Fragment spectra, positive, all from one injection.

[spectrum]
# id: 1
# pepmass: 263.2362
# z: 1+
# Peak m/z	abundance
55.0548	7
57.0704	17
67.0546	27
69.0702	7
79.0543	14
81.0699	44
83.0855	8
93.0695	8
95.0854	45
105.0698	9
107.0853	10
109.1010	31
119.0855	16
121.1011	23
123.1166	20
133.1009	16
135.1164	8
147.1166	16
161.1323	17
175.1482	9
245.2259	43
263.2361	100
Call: Composition C18H31O+; not identified further. Likely class: Fatty Acyls. May be an in-source fragment. RT = 7.5 min.
Annotated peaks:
- m/z 55.0548 C4H7+
- m/z 57.0704 C4H9+
- m/z 67.0546 C5H7+
- m/z 69.0702 C5H9+
- m/z 79.0543 C6H7+
- m/z 81.0699 C6H9+
- m/z 83.0855 C6H11+
- m/z 93.0695 C7H9+
- m/z 95.0854 C7H11+
- m/z 105.0698 C8H9+
- m/z 107.0853 C8H11+
- m/z 109.1010 C8H13+
- m/z 119.0855 C9H11+
- m/z 121.1011 C9H13+
- m/z 123.1166 C9H15+
- m/z 133.1009 C10H13+
- m/z 135.1164 C10H15+
- m/z 147.1166 C11H15+
- m/z 161.1323 C12H17+
- m/z 175.1482 C13H19+ loss of C5H12O
- m/z 245.2259 C18H29+ loss of H2O
- m/z 263.2361 C18H31O+ (precursor)

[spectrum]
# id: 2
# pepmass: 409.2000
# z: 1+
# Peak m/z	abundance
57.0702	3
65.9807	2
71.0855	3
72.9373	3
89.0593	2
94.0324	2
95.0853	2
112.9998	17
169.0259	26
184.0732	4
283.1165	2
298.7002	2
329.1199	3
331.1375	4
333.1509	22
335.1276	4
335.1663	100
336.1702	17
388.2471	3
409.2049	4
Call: Not annotated. RT = 7.4 min

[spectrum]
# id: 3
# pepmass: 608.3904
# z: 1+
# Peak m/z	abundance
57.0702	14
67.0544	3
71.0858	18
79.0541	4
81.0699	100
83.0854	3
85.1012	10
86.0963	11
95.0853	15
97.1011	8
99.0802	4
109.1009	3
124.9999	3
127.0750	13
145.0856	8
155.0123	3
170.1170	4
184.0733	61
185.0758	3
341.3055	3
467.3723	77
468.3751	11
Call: Composition C30H59NO9P+; not identified further. RT = 7.5 min.
Annotated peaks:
- m/z 57.0702 C4H9+
- m/z 71.0858 C5H11+
- m/z 81.0699 C6H9+
- m/z 85.1012 C6H13+
- m/z 86.0963 C5H12N+
- m/z 95.0853 C7H11+
- m/z 97.1011 C7H13+
- m/z 99.0802 C6H11O+
- m/z 127.0750 C7H11O2+
- m/z 145.0856 C7H13O3+
- m/z 170.1170 C9H16NO2+
- m/z 184.0733 C5H15NO4P+
- m/z 467.3723 C28H51O5+

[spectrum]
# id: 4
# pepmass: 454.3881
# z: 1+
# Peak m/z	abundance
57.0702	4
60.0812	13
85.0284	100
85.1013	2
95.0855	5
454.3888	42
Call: Composition C27H52NO4+; not identified further. RT = 7.6 min.
Annotated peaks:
- m/z 57.0702 C4H9+
- m/z 60.0812 C3H10N+
- m/z 85.0284 C4H5O2+
- m/z 95.0855 C7H11+
- m/z 454.3888 C27H52NO4+ (precursor)

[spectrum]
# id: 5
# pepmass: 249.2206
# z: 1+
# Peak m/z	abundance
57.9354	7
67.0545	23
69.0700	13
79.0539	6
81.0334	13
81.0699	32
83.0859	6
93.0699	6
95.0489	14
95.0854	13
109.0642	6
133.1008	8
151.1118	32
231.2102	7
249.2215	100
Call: Composition C17H29O+; not identified further. RT = 7.6 min.
Annotated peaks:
- m/z 67.0545 C5H7+
- m/z 69.0700 C5H9+
- m/z 79.0539 C6H7+
- m/z 81.0334 C5H5O+
- m/z 81.0699 C6H9+
- m/z 83.0859 C6H11+
- m/z 93.0699 C7H9+
- m/z 95.0489 C6H7O+
- m/z 95.0854 C7H11+
- m/z 109.0642 C7H9O+
- m/z 133.1008 C10H13+
- m/z 151.1118 C10H15O+ loss of C7H14
- m/z 231.2102 C17H27+ loss of H2O
- m/z 249.2215 C17H29O+ (precursor)

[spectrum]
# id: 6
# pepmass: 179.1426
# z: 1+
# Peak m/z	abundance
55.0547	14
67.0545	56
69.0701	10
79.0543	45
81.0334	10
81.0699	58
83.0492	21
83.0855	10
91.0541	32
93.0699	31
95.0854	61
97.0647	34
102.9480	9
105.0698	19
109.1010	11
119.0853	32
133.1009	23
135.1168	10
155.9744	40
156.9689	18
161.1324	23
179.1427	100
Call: Composition C12H19O+; not identified further. RT = 7.5 min.
Annotated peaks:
- m/z 55.0547 C4H7+
- m/z 67.0545 C5H7+
- m/z 69.0701 C5H9+
- m/z 79.0543 C6H7+
- m/z 81.0334 C5H5O+ loss of C7H14
- m/z 81.0699 C6H9+ loss of C6H10O
- m/z 83.0492 C5H7O+ loss of C7H12
- m/z 83.0855 C6H11+ loss of C6H8O
- m/z 91.0541 C7H7+ loss of C5H12O
- m/z 93.0699 C7H9+ loss of C5H10O
- m/z 95.0854 C7H11+ loss of C5H8O
- m/z 97.0647 C6H9O+ loss of C6H10
- m/z 105.0698 C8H9+ loss of C4H10O
- m/z 109.1010 C8H13+ loss of C4H6O
- m/z 119.0853 C9H11+ loss of C3H8O
- m/z 133.1009 C10H13+ loss of C2H6O
- m/z 135.1168 C10H15+ loss of C2H4O
- m/z 161.1324 C12H17+ loss of H2O
- m/z 179.1427 C12H19O+ (precursor)

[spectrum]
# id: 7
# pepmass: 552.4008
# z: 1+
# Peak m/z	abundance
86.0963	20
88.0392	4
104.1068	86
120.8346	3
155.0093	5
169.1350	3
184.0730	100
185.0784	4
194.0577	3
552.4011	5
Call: Fragments are those of a lysophosphatidylcholine. Mass fits LPC 20:0, C28H58NO7P, as [M+H]+. RT = 7.5 min.
Annotated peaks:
- m/z 86.0963 C5H12N+
- m/z 104.1068 C5H14NO+
- m/z 155.0093 C3H8O5P+
- m/z 184.0730 C5H15NO4P+
- m/z 552.4011 C28H59NO7P+ (precursor)

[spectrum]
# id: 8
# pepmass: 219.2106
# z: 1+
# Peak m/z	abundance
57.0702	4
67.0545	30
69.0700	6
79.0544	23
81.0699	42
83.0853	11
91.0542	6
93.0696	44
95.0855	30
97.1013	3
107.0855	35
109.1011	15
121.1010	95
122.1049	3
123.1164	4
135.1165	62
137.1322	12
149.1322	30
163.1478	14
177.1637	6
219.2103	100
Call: Composition C16H27+; not identified further. RT = 7.2 min.
Annotated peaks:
- m/z 57.0702 C4H9+
- m/z 67.0545 C5H7+
- m/z 69.0700 C5H9+
- m/z 79.0544 C6H7+
- m/z 81.0699 C6H9+
- m/z 83.0853 C6H11+
- m/z 91.0542 C7H7+
- m/z 93.0696 C7H9+
- m/z 95.0855 C7H11+
- m/z 107.0855 C8H11+
- m/z 109.1011 C8H13+
- m/z 121.1010 C9H13+ loss of C7H14
- m/z 123.1164 C9H15+ loss of C7H12
- m/z 135.1165 C10H15+ loss of C6H12
- m/z 137.1322 C10H17+ loss of C6H10
- m/z 149.1322 C11H17+ loss of C5H10
- m/z 163.1478 C12H19+ loss of C4H8
- m/z 177.1637 C13H21+ loss of C3H6
- m/z 219.2103 C16H27+ (precursor)

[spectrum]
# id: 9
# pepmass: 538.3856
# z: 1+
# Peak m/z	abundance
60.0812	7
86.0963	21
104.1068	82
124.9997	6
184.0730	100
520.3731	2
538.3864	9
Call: lysophosphatidylcholine; LPC 19:0; C27H56NO7P; [M+H]+. RT = 7.2 min.
Annotated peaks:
- m/z 60.0812 C3H10N+
- m/z 86.0963 C5H12N+
- m/z 104.1068 C5H14NO+
- m/z 124.9997 C2H6O4P+
- m/z 184.0730 C5H15NO4P+
- m/z 538.3864 C27H57NO7P+ (precursor)

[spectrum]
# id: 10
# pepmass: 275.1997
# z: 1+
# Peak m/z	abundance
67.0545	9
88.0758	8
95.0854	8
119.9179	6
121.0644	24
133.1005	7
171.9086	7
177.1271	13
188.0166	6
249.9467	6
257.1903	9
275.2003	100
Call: Composition C18H27O2+; not identified further. RT = 7.3 min.
Annotated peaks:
- m/z 67.0545 C5H7+
- m/z 95.0854 C7H11+
- m/z 121.0644 C8H9O+
- m/z 133.1005 C10H13+
- m/z 177.1271 C12H17O+ loss of C6H10O
- m/z 257.1903 C18H25O+ loss of H2O
- m/z 275.2003 C18H27O2+ (precursor)
Chance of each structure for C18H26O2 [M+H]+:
- COc1ccc2c(c1)C1(C)CCCC(C)(CO)C1CC2, p=38%
- Cc1cc2c(cc1O)CC1(O)CCCC(C)(C)C1CC2, p=23%
- COc1ccc2c(c1)CCC(C1CCC(O)C1(C)C)C2, p=5%
- something else, p=34%

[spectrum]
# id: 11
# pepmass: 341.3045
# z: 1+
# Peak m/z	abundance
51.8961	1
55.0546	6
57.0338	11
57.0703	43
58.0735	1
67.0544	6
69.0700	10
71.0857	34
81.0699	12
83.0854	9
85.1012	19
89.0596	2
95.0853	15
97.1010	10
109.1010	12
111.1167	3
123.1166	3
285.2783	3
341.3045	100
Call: Composition C21H41O3+; not identified further. RT = 7.2 min.
Annotated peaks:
- m/z 55.0546 C4H7+
- m/z 57.0338 C3H5O+
- m/z 57.0703 C4H9+
- m/z 67.0544 C5H7+
- m/z 69.0700 C5H9+
- m/z 71.0857 C5H11+
- m/z 81.0699 C6H9+
- m/z 83.0854 C6H11+
- m/z 85.1012 C6H13+
- m/z 95.0853 C7H11+
- m/z 97.1010 C7H13+
- m/z 109.1010 C8H13+
- m/z 111.1167 C8H15+
- m/z 123.1166 C9H15+
- m/z 285.2783 C18H37O2+ loss of C3H4O
- m/z 341.3045 C21H41O3+ (precursor)

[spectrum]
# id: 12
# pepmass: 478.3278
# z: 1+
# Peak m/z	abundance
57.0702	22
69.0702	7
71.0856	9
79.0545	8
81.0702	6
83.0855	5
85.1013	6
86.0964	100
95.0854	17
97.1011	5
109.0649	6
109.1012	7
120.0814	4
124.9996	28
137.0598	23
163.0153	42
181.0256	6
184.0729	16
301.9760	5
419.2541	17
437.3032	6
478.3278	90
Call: Composition C24H49NO6P+; not identified further. RT = 7.2 min.
Annotated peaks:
- m/z 57.0702 C4H9+
- m/z 69.0702 C5H9+
- m/z 71.0856 C5H11+
- m/z 79.0545 C6H7+
- m/z 81.0702 C6H9+
- m/z 83.0855 C6H11+
- m/z 85.1013 C6H13+
- m/z 86.0964 C5H12N+
- m/z 95.0854 C7H11+
- m/z 97.1011 C7H13+
- m/z 109.0649 C7H9O+
- m/z 109.1012 C8H13+
- m/z 120.0814 C8H10N+
- m/z 124.9996 C2H6O4P+
- m/z 137.0598 C8H9O2+
- m/z 163.0153 C5H8O4P+
- m/z 181.0256 C5H10O5P+
- m/z 184.0729 C5H15NO4P+
- m/z 419.2541 C21H40O6P+ loss of C3H9N
- m/z 437.3032 C22H46O6P+ loss of C2H3N
- m/z 478.3278 C24H49NO6P+ (precursor)

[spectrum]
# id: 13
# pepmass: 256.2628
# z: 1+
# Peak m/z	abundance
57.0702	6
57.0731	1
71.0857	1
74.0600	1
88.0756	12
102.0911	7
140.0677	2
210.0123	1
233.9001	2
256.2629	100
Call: [M+H]+ of C16H33NO: Palmitamide, CCCCCCCCCCCCCCCC(N)=O, or an isomer much like it. RT = 7.6 min.
Annotated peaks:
- m/z 57.0702 C4H9+
- m/z 71.0857 C5H11+
- m/z 74.0600 C3H8NO+
- m/z 88.0756 C4H10NO+
- m/z 102.0911 C5H12NO+
- m/z 256.2629 C16H34NO+ (precursor)
Chance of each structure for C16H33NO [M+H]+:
- Palmitamide, CCCCCCCCCCCCCCCC(N)=O, p=92%
- something else, p=8%

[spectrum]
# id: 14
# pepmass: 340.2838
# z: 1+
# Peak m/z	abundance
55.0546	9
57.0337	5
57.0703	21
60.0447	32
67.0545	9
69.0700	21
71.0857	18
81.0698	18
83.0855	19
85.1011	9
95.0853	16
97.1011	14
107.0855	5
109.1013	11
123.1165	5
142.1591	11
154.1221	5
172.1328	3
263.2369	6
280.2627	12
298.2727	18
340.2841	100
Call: Composition C20H38NO3+; not identified further. RT = 7.2 min.
Annotated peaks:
- m/z 55.0546 C4H7+
- m/z 57.0337 C3H5O+
- m/z 57.0703 C4H9+
- m/z 60.0447 C2H6NO+
- m/z 67.0545 C5H7+
- m/z 69.0700 C5H9+
- m/z 71.0857 C5H11+
- m/z 81.0698 C6H9+
- m/z 83.0855 C6H11+
- m/z 85.1011 C6H13+
- m/z 95.0853 C7H11+
- m/z 97.1011 C7H13+
- m/z 107.0855 C8H11+
- m/z 109.1013 C8H13+
- m/z 123.1165 C9H15+
- m/z 142.1591 C9H20N+
- m/z 154.1221 C9H16NO+
- m/z 172.1328 C9H18NO2+
- m/z 263.2369 C18H31O+ loss of C2H7NO2
- m/z 280.2627 C18H34NO+ loss of C2H4O2
- m/z 298.2727 C18H36NO2+ loss of C2H2O
- m/z 340.2841 C20H38NO3+ (precursor)

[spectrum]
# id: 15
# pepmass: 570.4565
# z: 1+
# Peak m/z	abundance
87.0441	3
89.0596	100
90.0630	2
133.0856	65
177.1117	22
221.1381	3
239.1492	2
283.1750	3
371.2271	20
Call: Ion C29H64NO9+, likely [M+NH4]+ of C29H60O9; structure open. Likely class: Organooxygen compounds. RT = 7.4 min.
Annotated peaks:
- m/z 89.0596 C4H9O2+
- m/z 133.0856 C6H13O3+
- m/z 177.1117 C8H17O4+
- m/z 371.2271 C16H35O9+
Chance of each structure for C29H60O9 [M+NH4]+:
- CCCCCCCCCCCC(C)OCCOCCOCCOCCOCCOCCOCCOCCO, p=26%
- CCCCCCCCCCCCCOCCOCCOCCOCCOCCOCCOCCOCCO, p=14%
- CCCCCCCCCCC(CC)OCCOCCOCCOCCOCCOCCOCCOCCO (in silico), p=4%
- CCCCCCC(CCCCCC)OCCOCCOCCOCCOCCOCCOCCOCCO (in silico), p=3%
- something else, p=53%

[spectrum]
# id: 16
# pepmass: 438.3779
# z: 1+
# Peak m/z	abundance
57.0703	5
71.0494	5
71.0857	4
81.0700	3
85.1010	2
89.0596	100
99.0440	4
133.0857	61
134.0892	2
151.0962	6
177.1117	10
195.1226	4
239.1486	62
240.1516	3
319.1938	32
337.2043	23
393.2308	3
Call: Ion C23H52NO6+, likely [M+NH4]+ of C23H48O6; structure open. Likely class: Organooxygen compounds. RT = 7.4 min.
Annotated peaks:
- m/z 57.0703 C4H9+
- m/z 71.0494 C4H7O+
- m/z 99.0440 C5H7O2+
- m/z 151.0962 C6H15O4+
- m/z 239.1486 C10H23O6+
Chance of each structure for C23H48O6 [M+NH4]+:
- 2-[2-[2-[2-(2-tridecoxyethoxy)ethoxy]ethoxy]ethoxy]ethanol, CCCCCCCCCCCCCOCCOCCOCCOCCOCCO, p=14%
- CCCCCCCCCCCC(C)OCCOCCOCCOCCOCCO (in silico), p=9%
- CCCCCCCC(CCCCC)OCCOCCOCCOCCOCCO, p=3%
- something else, p=74%

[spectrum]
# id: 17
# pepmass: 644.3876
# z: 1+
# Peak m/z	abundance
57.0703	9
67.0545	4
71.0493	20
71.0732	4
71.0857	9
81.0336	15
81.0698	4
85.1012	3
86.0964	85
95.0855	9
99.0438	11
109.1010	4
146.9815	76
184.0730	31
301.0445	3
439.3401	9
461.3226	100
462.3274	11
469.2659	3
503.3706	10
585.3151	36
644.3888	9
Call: Composition C31H60NNaO9P+; not identified further. Likely class: Glycerophospholipids. RT = 7.3 min.
Annotated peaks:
- m/z 57.0703 C4H9+
- m/z 71.0493 C4H7O+
- m/z 71.0857 C5H11+
- m/z 81.0336 C5H5O+
- m/z 86.0964 C5H12N+
- m/z 95.0855 C7H11+
- m/z 99.0438 C5H7O2+
- m/z 146.9815 C2H5NaO4P+
- m/z 461.3226 C26H46NaO5+
- m/z 503.3706 C29H52NaO5+
- m/z 585.3151 C28H51NaO9P+ loss of C3H9N
- m/z 644.3888 C31H60NNaO9P+ (precursor)

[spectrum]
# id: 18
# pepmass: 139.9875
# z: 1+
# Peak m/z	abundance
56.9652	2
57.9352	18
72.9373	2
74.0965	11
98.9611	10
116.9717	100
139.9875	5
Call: Not annotated. RT = 7.6 min

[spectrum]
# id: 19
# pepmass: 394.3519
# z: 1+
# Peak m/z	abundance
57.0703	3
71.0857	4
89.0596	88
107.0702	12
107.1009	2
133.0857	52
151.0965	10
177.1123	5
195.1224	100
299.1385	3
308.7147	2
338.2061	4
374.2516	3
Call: Ion C21H48NO5+, likely [M+NH4]+ of C21H44O5; structure open. RT = 7.4 min.
Annotated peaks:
- m/z 107.0702 C4H11O3+
- m/z 151.0965 C6H15O4+
- m/z 195.1224 C8H19O5+
Chance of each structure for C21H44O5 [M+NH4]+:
- 2-[2-[2-(2-tridecoxyethoxy)ethoxy]ethoxy]ethanol, CCCCCCCCCCCCCOCCOCCOCCOCCO, p=13%
- 2-[2-[2-(2-tridecan-7-yloxyethoxy)ethoxy]ethoxy]ethanol, CCCCCCC(CCCCCC)OCCOCCOCCOCCO, p=6%
- CCCCCCCCCCCC(C)OCCOCCOCCOCCO (in silico), p=4%
- something else, p=77%

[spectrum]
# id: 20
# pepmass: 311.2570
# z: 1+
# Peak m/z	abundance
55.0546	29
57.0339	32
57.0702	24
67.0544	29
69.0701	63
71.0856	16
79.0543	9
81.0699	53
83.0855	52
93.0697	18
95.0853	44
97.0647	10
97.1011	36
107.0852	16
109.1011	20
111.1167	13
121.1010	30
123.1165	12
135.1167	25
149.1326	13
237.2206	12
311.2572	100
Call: Composition C19H35O3+; not identified further. Likely class: Glycerolipids. RT = 7.2 min.
Annotated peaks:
- m/z 55.0546 C4H7+
- m/z 57.0339 C3H5O+
- m/z 57.0702 C4H9+
- m/z 67.0544 C5H7+
- m/z 69.0701 C5H9+
- m/z 71.0856 C5H11+
- m/z 79.0543 C6H7+
- m/z 81.0699 C6H9+
- m/z 83.0855 C6H11+
- m/z 93.0697 C7H9+
- m/z 95.0853 C7H11+
- m/z 97.0647 C6H9O+
- m/z 97.1011 C7H13+
- m/z 107.0852 C8H11+
- m/z 109.1011 C8H13+
- m/z 111.1167 C8H15+
- m/z 121.1010 C9H13+
- m/z 123.1165 C9H15+
- m/z 135.1167 C10H15+
- m/z 149.1326 C11H17+
- m/z 237.2206 C16H29O+ loss of C3H6O2
- m/z 311.2572 C19H35O3+ (precursor)

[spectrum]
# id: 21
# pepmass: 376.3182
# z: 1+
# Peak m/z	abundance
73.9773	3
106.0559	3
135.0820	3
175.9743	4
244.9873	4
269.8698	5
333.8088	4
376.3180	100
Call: Unknown. RT = 7.3 min

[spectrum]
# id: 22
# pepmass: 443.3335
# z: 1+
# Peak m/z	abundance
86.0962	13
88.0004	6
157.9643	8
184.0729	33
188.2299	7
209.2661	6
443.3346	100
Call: No annotation. RT = 7.5 min

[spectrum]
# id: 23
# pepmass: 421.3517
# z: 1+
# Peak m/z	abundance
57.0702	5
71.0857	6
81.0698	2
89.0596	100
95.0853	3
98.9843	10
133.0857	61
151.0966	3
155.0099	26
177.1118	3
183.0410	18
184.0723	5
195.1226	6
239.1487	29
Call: Ion C23H49O6+, likely [M+H]+ of C23H48O6; structure open. RT = 7.4 min.
Annotated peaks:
- m/z 57.0702 C4H9+
- m/z 71.0857 C5H11+
- m/z 195.1226 C8H19O5+
- m/z 239.1487 C10H23O6+
Chance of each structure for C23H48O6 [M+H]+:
- 2-[2-[2-[2-(2-tridecoxyethoxy)ethoxy]ethoxy]ethoxy]ethanol, CCCCCCCCCCCCCOCCOCCOCCOCCOCCO, p=12%
- CCCCCCCCCCCC(C)OCCOCCOCCOCCOCCO (in silico), p=3%
- something else, p=85%

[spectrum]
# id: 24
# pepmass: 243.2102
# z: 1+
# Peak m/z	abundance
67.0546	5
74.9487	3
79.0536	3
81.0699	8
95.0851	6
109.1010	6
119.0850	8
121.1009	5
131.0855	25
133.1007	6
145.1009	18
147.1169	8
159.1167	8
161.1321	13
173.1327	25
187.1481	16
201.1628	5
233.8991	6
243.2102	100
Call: Composition C18H27+; not identified further. RT = 7.3 min.
Annotated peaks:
- m/z 67.0546 C5H7+
- m/z 79.0536 C6H7+
- m/z 81.0699 C6H9+
- m/z 95.0851 C7H11+
- m/z 109.1010 C8H13+
- m/z 119.0850 C9H11+
- m/z 121.1009 C9H13+
- m/z 131.0855 C10H11+
- m/z 133.1007 C10H13+
- m/z 145.1009 C11H13+ loss of C7H14
- m/z 147.1169 C11H15+ loss of C7H12
- m/z 159.1167 C12H15+ loss of C6H12
- m/z 161.1321 C12H17+ loss of C6H10
- m/z 173.1327 C13H17+ loss of C5H10
- m/z 187.1481 C14H19+ loss of C4H8
- m/z 201.1628 C15H21+ loss of C3H6
- m/z 243.2102 C18H27+ (precursor)
Chance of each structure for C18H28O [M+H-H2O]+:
- CCC=CCC=CCC=CC=CC(O)CC=CCC (in silico), p=4%
- CCC=CCC=CC=CC(O)CC=CCC=CCC (in silico), p=3%
- CCC=CCC=CCC=CCC=CC=CC(O)CC (in silico), p=3%
- something else, p=90%

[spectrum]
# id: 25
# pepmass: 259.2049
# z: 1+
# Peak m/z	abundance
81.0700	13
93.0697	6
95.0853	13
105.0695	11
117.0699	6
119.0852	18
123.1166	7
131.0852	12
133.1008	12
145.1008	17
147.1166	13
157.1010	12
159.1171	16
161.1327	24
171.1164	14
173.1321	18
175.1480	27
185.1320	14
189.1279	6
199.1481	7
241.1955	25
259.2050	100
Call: Composition C18H27O+; not identified further. RT = 7.5 min.
Annotated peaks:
- m/z 81.0700 C6H9+
- m/z 93.0697 C7H9+
- m/z 95.0853 C7H11+
- m/z 105.0695 C8H9+
- m/z 117.0699 C9H9+
- m/z 119.0852 C9H11+
- m/z 123.1166 C9H15+
- m/z 131.0852 C10H11+
- m/z 133.1008 C10H13+
- m/z 145.1008 C11H13+
- m/z 147.1166 C11H15+
- m/z 157.1010 C12H13+
- m/z 159.1171 C12H15+
- m/z 161.1327 C12H17+ loss of C6H10O
- m/z 171.1164 C13H15+ loss of C5H12O
- m/z 173.1321 C13H17+ loss of C5H10O
- m/z 175.1480 C13H19+ loss of C5H8O
- m/z 185.1320 C14H17+ loss of C4H10O
- m/z 189.1279 C13H17O+ loss of C5H10
- m/z 199.1481 C15H19+ loss of C3H8O
- m/z 241.1955 C18H25+ loss of H2O
- m/z 259.2050 C18H27O+ (precursor)

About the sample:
Species: Mus musculus
Mass spectrometer: Q Exactive
Study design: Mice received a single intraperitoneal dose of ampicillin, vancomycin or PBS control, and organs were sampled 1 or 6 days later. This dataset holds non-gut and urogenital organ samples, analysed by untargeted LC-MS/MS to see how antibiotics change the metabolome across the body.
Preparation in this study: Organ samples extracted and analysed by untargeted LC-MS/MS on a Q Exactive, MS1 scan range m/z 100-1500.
Run details: sex: female
Data set: ABX 3D Mouse Plates 22-28
Tags: 3DMouse
